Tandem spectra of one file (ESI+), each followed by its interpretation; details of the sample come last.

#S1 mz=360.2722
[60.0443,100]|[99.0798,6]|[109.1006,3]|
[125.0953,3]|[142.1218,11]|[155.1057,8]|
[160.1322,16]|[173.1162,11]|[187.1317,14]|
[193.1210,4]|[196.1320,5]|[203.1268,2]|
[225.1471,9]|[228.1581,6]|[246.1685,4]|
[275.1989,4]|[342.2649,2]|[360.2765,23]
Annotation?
Ion C19H38NO5+, likely [M+H]+ of C19H37NO5; structure open. Confidence 0.86. RT 419 s.
Peaks: 60.0443 = C2H6NO+ | 99.0798 = C6H11O+ | 142.1218 = C8H16NO+ | 155.1057 = C9H15O2+ | 160.1322 = C8H18NO2+ | 173.1162 = C9H17O3+ | 187.1317 = C10H19O3+ | 196.1320 = C11H18NO2+ | 228.1581 = C12H22NO3+ | 246.1685 = C12H24NO4+ | 360.2765 = C19H38NO5+ (precursor)

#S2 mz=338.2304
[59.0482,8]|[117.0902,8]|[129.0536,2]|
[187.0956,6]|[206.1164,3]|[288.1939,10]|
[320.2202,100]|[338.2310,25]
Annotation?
Ion C19H32NO4+, likely [M+H]+ of C19H31NO4; structure open. Confidence 0.73. RT 420 s.
Peaks: 59.0482 = C3H7O+ | 117.0902 = C6H13O2+ | 187.0956 = C9H15O4+ | 288.1939 = C18H26NO2+ | 320.2202 = C19H30NO3+ | 338.2310 = C19H32NO4+ (precursor)

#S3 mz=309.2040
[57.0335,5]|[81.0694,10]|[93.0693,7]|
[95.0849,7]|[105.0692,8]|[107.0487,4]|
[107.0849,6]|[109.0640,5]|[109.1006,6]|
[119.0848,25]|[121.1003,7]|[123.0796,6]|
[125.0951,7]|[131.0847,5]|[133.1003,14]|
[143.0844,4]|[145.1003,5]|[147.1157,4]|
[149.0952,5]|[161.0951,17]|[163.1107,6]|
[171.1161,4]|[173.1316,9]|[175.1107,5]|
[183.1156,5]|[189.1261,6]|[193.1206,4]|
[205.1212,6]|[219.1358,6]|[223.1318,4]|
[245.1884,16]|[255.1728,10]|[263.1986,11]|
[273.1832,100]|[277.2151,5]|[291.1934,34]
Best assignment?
Ion formula C18H29O4+; adduct and structure open. Confidence 1.00. RT 420 s.
Peaks: 57.0335 = C3H5O+ | 81.0694 = C6H9+ | 93.0693 = C7H9+ | 95.0849 = C7H11+ | 105.0692 = C8H9+ | 107.0487 = C7H7O+ | 107.0849 = C8H11+ | 109.0640 = C7H9O+ | 109.1006 = C8H13+ | 119.0848 = C9H11+ | 121.1003 = C9H13+ | 123.0796 = C8H11O+ | 125.0951 = C8H13O+ | 131.0847 = C10H11+ | 133.1003 = C10H13+ | 143.0844 = C11H11+ | 145.1003 = C11H13+ | 147.1157 = C11H15+ | 149.0952 = C10H13O+ | 161.0951 = C11H13O+ | 163.1107 = C11H15O+ | 173.1316 = C13H17+ | 175.1107 = C12H15O+ | 189.1261 = C13H17O+ | 193.1206 = C12H17O2+ | 205.1212 = C13H17O2+ | 219.1358 = C14H19O2+ | 223.1318 = C13H19O3+ | 245.1884 = C17H25O+ | 255.1728 = C18H23O+ | 263.1986 = C17H27O2+ | 273.1832 = C18H25O2+ | 291.1934 = C18H27O3+

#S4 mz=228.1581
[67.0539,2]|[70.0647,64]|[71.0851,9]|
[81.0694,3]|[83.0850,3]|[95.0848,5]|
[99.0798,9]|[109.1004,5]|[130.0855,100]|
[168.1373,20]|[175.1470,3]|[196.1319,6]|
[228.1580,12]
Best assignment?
Ion C12H22NO3+, likely [M+H]+ of C12H21NO3; structure open. Likely class: Carboxylic acids and derivatives. Confidence 0.91. RT 421 s.
Peaks: 70.0647 = C4H8N+ | 71.0851 = C5H11+ | 95.0848 = C7H11+ | 99.0798 = C6H11O+ | 109.1004 = C8H13+ | 130.0855 = C6H12NO2+ | 168.1373 = C10H18NO+ | 196.1319 = C11H18NO2+ | 228.1580 = C12H22NO3+ (precursor)

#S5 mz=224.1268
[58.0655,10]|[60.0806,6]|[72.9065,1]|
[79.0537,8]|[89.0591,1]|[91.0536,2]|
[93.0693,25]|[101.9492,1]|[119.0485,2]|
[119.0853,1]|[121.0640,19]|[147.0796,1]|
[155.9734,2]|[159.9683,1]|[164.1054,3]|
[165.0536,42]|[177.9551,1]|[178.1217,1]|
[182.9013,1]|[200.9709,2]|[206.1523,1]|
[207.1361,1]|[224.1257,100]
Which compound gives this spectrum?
Ion formula C12H18NO3+; adduct and structure open. Confidence 1.00. RT 423 s.
Peaks: 58.0655 = C3H8N+ | 60.0806 = C3H10N+ | 79.0537 = C6H7+ | 91.0536 = C7H7+ | 93.0693 = C7H9+ | 121.0640 = C8H9O+ | 164.1054 = C10H14NO+ | 165.0536 = C9H9O3+ | 224.1257 = C12H18NO3+ (precursor)

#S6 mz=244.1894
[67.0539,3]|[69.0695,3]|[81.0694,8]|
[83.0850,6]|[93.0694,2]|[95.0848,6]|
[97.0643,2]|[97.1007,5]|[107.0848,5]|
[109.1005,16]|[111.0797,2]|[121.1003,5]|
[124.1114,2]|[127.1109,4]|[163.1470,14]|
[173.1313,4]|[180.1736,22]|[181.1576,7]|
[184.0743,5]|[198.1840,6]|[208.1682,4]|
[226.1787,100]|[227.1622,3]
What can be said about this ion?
Ion C13H26NO3+, likely [M+H]+ of C13H25NO3; structure open. Confidence 0.98. RT 423 s.
Chance of each structure for C13H25NO3 [M+H]+: 13-amino-13-oxotridecanoic acid, NC(=O)CCCCCCCCCCCC(=O)O (in silico) (0.21) | none of these (0.79)
Peaks: 81.0694 = C6H9+ | 83.0850 = C6H11+ | 95.0848 = C7H11+ | 97.1007 = C7H13+ | 107.0848 = C8H11+ | 109.1005 = C8H13+ | 121.1003 = C9H13+ | 127.1109 = C8H15O+ | 163.1470 = C12H19+ | 180.1736 = C12H22N+ | 181.1576 = C12H21O+ | 198.1840 = C12H24NO+ | 226.1787 = C13H24NO2+

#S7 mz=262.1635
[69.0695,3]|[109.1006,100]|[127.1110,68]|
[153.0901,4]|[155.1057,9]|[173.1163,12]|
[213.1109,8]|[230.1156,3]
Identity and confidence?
Ion formula C12H24NO5+; adduct and structure open. Confidence 1.00. RT 423 s.
Peaks: 109.1006 = C8H13+ | 127.1110 = C8H15O+ | 153.0901 = C9H13O2+ | 155.1057 = C9H15O2+ | 173.1163 = C9H17O3+ | 213.1109 = C11H17O4+

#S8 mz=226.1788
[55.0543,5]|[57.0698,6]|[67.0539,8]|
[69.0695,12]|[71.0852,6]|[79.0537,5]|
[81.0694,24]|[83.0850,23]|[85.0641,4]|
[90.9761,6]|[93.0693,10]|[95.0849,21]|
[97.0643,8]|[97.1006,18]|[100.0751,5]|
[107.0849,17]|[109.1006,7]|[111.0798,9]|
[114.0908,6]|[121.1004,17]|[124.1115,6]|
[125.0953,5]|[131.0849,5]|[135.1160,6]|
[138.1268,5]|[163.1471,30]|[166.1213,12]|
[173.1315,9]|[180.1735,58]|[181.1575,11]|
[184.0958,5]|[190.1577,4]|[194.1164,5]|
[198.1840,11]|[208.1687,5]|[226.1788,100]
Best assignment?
Ion formula C13H24NO2+; adduct and structure open. Confidence 1.00. RT 423 s.
Peaks: 55.0543 = C4H7+ | 57.0698 = C4H9+ | 67.0539 = C5H7+ | 69.0695 = C5H9+ | 71.0852 = C5H11+ | 79.0537 = C6H7+ | 81.0694 = C6H9+ | 83.0850 = C6H11+ | 85.0641 = C5H9O+ | 93.0693 = C7H9+ | 95.0849 = C7H11+ | 97.0643 = C6H9O+ | 97.1006 = C7H13+ | 100.0751 = C5H10NO+ | 107.0849 = C8H11+ | 109.1006 = C8H13+ | 111.0798 = C7H11O+ | 114.0908 = C6H12NO+ | 121.1004 = C9H13+ | 124.1115 = C8H14N+ | 125.0953 = C8H13O+ | 131.0849 = C10H11+ | 135.1160 = C10H15+ | 138.1268 = C9H16N+ | 163.1471 = C12H19+ | 166.1213 = C10H16NO+ | 173.1315 = C13H17+ | 180.1735 = C12H22N+ | 181.1575 = C12H21O+ | 190.1577 = C13H20N+ | 198.1840 = C12H24NO+ | 208.1687 = C13H22NO+ | 226.1788 = C13H24NO2+ (precursor)

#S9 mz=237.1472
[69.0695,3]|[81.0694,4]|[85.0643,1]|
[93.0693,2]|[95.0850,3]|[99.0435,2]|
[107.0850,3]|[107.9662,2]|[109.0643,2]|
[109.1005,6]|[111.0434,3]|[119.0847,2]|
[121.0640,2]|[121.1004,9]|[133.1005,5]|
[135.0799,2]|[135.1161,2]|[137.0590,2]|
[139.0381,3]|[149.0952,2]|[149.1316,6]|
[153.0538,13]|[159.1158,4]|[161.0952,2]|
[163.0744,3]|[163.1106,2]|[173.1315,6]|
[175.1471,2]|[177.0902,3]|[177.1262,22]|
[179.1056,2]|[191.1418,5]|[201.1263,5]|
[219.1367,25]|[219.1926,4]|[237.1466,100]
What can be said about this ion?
Ion formula C14H21O3+; adduct and structure open. Confidence 1.00. RT 426 s.
Peaks: 69.0695 = C5H9+ | 81.0694 = C6H9+ | 85.0643 = C5H9O+ | 93.0693 = C7H9+ | 95.0850 = C7H11+ | 99.0435 = C5H7O2+ | 107.0850 = C8H11+ | 109.0643 = C7H9O+ | 109.1005 = C8H13+ | 111.0434 = C6H7O2+ | 119.0847 = C9H11+ | 121.0640 = C8H9O+ | 121.1004 = C9H13+ | 133.1005 = C10H13+ | 135.0799 = C9H11O+ | 135.1161 = C10H15+ | 137.0590 = C8H9O2+ | 139.0381 = C7H7O3+ | 149.0952 = C10H13O+ | 149.1316 = C11H17+ | 153.0538 = C8H9O3+ | 159.1158 = C12H15+ | 161.0952 = C11H13O+ | 163.0744 = C10H11O2+ | 163.1106 = C11H15O+ | 173.1315 = C13H17+ | 175.1471 = C13H19+ | 177.0902 = C11H13O2+ | 177.1262 = C12H17O+ | 179.1056 = C11H15O2+ | 191.1418 = C13H19O+ | 201.1263 = C14H17O+ | 219.1367 = C14H19O2+ | 237.1466 = C14H21O3+ (precursor)

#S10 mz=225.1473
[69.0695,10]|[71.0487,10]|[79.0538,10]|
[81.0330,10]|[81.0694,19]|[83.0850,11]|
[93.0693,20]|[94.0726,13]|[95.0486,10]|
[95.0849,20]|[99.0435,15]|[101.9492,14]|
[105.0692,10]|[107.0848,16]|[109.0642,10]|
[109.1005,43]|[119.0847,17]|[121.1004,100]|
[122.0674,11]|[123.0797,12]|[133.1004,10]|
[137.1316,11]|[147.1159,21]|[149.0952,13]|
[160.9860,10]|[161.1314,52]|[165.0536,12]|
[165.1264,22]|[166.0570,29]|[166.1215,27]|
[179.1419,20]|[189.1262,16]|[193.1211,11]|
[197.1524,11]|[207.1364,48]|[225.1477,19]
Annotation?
Ion formula C13H21O3+; adduct and structure open. Confidence 1.00. RT 427 s.
Peaks: 69.0695 = C5H9+ | 71.0487 = C4H7O+ | 79.0538 = C6H7+ | 81.0330 = C5H5O+ | 81.0694 = C6H9+ | 83.0850 = C6H11+ | 93.0693 = C7H9+ | 95.0486 = C6H7O+ | 95.0849 = C7H11+ | 99.0435 = C5H7O2+ | 105.0692 = C8H9+ | 107.0848 = C8H11+ | 109.0642 = C7H9O+ | 109.1005 = C8H13+ | 119.0847 = C9H11+ | 121.1004 = C9H13+ | 123.0797 = C8H11O+ | 133.1004 = C10H13+ | 137.1316 = C10H17+ | 147.1159 = C11H15+ | 149.0952 = C10H13O+ | 161.1314 = C12H17+ | 165.1264 = C11H17O+ | 179.1419 = C12H19O+ | 189.1262 = C13H17O+ | 193.1211 = C12H17O2+ | 197.1524 = C12H21O2+ | 207.1364 = C13H19O2+ | 225.1477 = C13H21O3+ (precursor)

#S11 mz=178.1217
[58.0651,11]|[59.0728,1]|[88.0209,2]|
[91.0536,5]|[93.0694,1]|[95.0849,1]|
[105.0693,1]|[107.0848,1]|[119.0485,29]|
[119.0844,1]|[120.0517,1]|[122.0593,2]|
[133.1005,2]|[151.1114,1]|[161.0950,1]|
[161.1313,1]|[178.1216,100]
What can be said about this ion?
Ion formula C11H16NO+; adduct and structure open. Confidence 1.00. RT 427 s.
Chance of each structure for C11H16NO [M]+: (2-formylphenyl)methyl-trimethylazanium, C[N+](C)(C)Cc1ccccc1C=O (0.16) | trimethyl(phenacyl)azanium, C[N+](C)(C)CC(=O)c1ccccc1 (0.09) | (3-formylphenyl)methyl-trimethylazanium, C[N+](C)(C)Cc1cccc(C=O)c1 (0.06) | none of these (0.69)
Peaks: 58.0651 = C3H8N+ | 91.0536 = C7H7+ | 119.0485 = C8H7O+ | 122.0593 = C7H8NO+ | 133.1005 = C10H13+ | 178.1216 = C11H16NO+ (precursor)

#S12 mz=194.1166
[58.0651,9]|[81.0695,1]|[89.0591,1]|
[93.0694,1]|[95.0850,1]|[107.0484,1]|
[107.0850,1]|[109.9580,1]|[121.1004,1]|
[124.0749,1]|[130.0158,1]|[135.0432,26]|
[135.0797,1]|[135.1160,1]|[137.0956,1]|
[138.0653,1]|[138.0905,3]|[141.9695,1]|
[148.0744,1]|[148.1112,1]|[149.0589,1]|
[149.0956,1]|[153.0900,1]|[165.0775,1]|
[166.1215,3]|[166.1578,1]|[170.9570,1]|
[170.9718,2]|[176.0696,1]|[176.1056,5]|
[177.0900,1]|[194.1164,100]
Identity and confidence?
Ion formula C11H16NO2+; adduct and structure open. Confidence 0.96. RT 427 s.
Peaks: 58.0651 = C3H8N+ | 135.0432 = C8H7O2+ | 138.0905 = C8H12NO+ | 149.0589 = C9H9O2+ | 149.0956 = C10H13O+ | 153.0900 = C9H13O2+ | 166.1215 = C10H16NO+ | 176.1056 = C11H14NO+ | 177.0900 = C11H13O2+ | 194.1164 = C11H16NO2+ (precursor)

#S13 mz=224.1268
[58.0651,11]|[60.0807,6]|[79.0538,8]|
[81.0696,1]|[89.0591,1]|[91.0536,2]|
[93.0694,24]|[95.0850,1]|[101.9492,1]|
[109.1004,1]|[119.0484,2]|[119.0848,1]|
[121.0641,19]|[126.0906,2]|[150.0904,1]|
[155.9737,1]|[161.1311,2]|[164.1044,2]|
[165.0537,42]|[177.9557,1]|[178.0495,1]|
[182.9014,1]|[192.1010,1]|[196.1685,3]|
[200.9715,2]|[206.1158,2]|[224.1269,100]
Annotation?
Ion formula C12H18NO3+; adduct and structure open. Confidence 1.00. RT 428 s.
Peaks: 58.0651 = C3H8N+ | 60.0807 = C3H10N+ | 79.0538 = C6H7+ | 91.0536 = C7H7+ | 93.0694 = C7H9+ | 119.0484 = C8H7O+ | 121.0641 = C8H9O+ | 165.0537 = C9H9O3+ | 224.1269 = C12H18NO3+ (precursor)

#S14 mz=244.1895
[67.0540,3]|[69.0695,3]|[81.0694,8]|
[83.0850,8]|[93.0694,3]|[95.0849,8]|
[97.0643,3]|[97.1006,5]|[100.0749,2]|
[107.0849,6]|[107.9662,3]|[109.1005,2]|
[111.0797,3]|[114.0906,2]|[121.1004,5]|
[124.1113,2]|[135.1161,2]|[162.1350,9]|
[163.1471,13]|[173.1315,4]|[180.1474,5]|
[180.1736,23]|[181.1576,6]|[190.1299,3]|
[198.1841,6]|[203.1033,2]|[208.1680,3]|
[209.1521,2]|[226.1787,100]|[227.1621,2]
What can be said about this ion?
Ion C13H26NO3+, likely [M+H]+ of C13H25NO3; structure open. Confidence 0.97. RT 429 s.
Chance of each structure for C13H25NO3 [M+H]+: 13-amino-13-oxotridecanoic acid, NC(=O)CCCCCCCCCCCC(=O)O (in silico) (0.21) | none of these (0.79)
Peaks: 81.0694 = C6H9+ | 83.0850 = C6H11+ | 95.0849 = C7H11+ | 97.1006 = C7H13+ | 107.0849 = C8H11+ | 121.1004 = C9H13+ | 163.1471 = C12H19+ | 180.1736 = C12H22N+ | 181.1576 = C12H21O+ | 198.1841 = C12H24NO+ | 226.1787 = C13H24NO2+

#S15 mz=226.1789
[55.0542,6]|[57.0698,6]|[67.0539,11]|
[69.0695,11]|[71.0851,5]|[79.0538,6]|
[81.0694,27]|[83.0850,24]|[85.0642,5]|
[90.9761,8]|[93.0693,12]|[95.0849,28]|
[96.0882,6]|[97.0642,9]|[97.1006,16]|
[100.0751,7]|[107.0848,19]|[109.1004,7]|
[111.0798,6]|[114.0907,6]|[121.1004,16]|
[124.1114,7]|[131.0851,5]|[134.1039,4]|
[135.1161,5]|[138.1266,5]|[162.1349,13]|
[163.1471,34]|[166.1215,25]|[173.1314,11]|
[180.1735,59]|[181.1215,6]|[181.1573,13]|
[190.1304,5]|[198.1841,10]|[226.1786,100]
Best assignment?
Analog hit: FA 13:1;O2 | [M+H-H2O]+ | delta -0.9840 | +HN -O. That gives C13H24NO2+. The formula is firmer than the structure. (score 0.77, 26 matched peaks) May be an in-source fragment of S14. RT 430 s.
Peaks: 55.0542 = C4H7+ | 57.0698 = C4H9+ | 67.0539 = C5H7+ | 69.0695 = C5H9+ | 71.0851 = C5H11+ | 79.0538 = C6H7+ | 81.0694 = C6H9+ | 83.0850 = C6H11+ | 85.0642 = C5H9O+ | 93.0693 = C7H9+ | 95.0849 = C7H11+ | 97.0642 = C6H9O+ | 97.1006 = C7H13+ | 100.0751 = C5H10NO+ | 107.0848 = C8H11+ | 109.1004 = C8H13+ | 111.0798 = C7H11O+ | 114.0907 = C6H12NO+ | 121.1004 = C9H13+ | 124.1114 = C8H14N+ | 135.1161 = C10H15+ | 138.1266 = C9H16N+ | 163.1471 = C12H19+ | 180.1735 = C12H22N+ | 181.1573 = C12H21O+ | 226.1786 = C13H24NO2+ (precursor)

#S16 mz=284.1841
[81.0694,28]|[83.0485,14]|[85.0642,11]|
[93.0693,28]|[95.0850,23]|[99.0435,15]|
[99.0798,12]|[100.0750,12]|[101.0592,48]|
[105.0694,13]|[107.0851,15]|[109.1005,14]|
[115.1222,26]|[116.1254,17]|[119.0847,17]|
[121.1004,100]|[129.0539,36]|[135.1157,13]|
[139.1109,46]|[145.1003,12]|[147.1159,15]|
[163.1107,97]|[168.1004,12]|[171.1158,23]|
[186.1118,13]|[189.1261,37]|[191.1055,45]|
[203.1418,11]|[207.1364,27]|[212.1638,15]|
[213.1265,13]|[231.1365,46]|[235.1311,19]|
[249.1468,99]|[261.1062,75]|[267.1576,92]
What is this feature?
Ion C15H26NO4+, likely [M+NH4]+ of C15H22O4; structure open. Confidence 0.99. RT 431 s.
Peaks: 81.0694 = C6H9+ | 83.0485 = C5H7O+ | 85.0642 = C5H9O+ | 93.0693 = C7H9+ | 95.0850 = C7H11+ | 99.0435 = C5H7O2+ | 99.0798 = C6H11O+ | 101.0592 = C5H9O2+ | 105.0694 = C8H9+ | 107.0851 = C8H11+ | 109.1005 = C8H13+ | 119.0847 = C9H11+ | 121.1004 = C9H13+ | 129.0539 = C6H9O3+ | 135.1157 = C10H15+ | 139.1109 = C9H15O+ | 145.1003 = C11H13+ | 147.1159 = C11H15+ | 163.1107 = C11H15O+ | 168.1004 = C9H14NO2+ | 171.1158 = C13H15+ | 186.1118 = C9H16NO3+ | 189.1261 = C13H17O+ | 191.1055 = C12H15O2+ | 203.1418 = C14H19O+ | 207.1364 = C13H19O2+ | 212.1638 = C12H22NO2+ | 213.1265 = C15H17O+ | 231.1365 = C15H19O2+ | 235.1311 = C14H19O3+ | 249.1468 = C15H21O3+ | 267.1576 = C15H23O4+

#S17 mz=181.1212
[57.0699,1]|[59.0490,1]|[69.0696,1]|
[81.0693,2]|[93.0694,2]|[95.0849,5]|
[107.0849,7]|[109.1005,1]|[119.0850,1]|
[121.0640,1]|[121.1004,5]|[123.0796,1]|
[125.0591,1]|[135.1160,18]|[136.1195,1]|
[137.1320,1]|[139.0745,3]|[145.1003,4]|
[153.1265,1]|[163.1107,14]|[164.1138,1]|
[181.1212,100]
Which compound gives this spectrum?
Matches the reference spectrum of Dihydroactinidiolide. Formula C11H16O2, ion [M+H]+, structure O=C1C=C2C(C)(C)CCCC2(C)O1. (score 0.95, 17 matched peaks). RT 432 s.
Peaks: 59.0490 = C3H7O+ | 69.0696 = C5H9+ | 81.0693 = C6H9+ | 93.0694 = C7H9+ | 95.0849 = C7H11+ | 107.0849 = C8H11+ | 109.1005 = C8H13+ | 119.0850 = C9H11+ | 121.1004 = C9H13+ | 123.0796 = C8H11O+ | 125.0591 = C7H9O2+ | 135.1160 = C10H15+ | 137.1320 = C10H17+ | 139.0745 = C8H11O2+ | 145.1003 = C11H13+ | 153.1265 = C10H17O+ | 163.1107 = C11H15O+ | 181.1212 = C11H17O2+ (precursor)

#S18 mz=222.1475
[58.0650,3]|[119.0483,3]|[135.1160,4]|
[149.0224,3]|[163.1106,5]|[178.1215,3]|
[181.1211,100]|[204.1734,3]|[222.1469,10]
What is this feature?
Ion formula probably C13H20NO2+. Confidence 0.85. RT 433 s.
Peaks: 135.1160 = C10H15+ | 163.1106 = C11H15O+ | 181.1211 = C11H17O2+ | 222.1469 = C13H20NO2+ (precursor)

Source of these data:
Listed for the study as a whole: environmental samples, Synechococcus
MS platform: Q Exactive Plus
Preparation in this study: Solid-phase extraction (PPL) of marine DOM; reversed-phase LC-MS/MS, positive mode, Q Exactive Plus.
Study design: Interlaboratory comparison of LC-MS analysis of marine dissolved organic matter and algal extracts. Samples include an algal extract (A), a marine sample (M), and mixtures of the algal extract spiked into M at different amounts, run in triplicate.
Method: positive mode MS2, Q Exactive Plus
Material: algal extract
Data set: DOM Inter-Laboratory-LCMS-2021-Lab030
Accession: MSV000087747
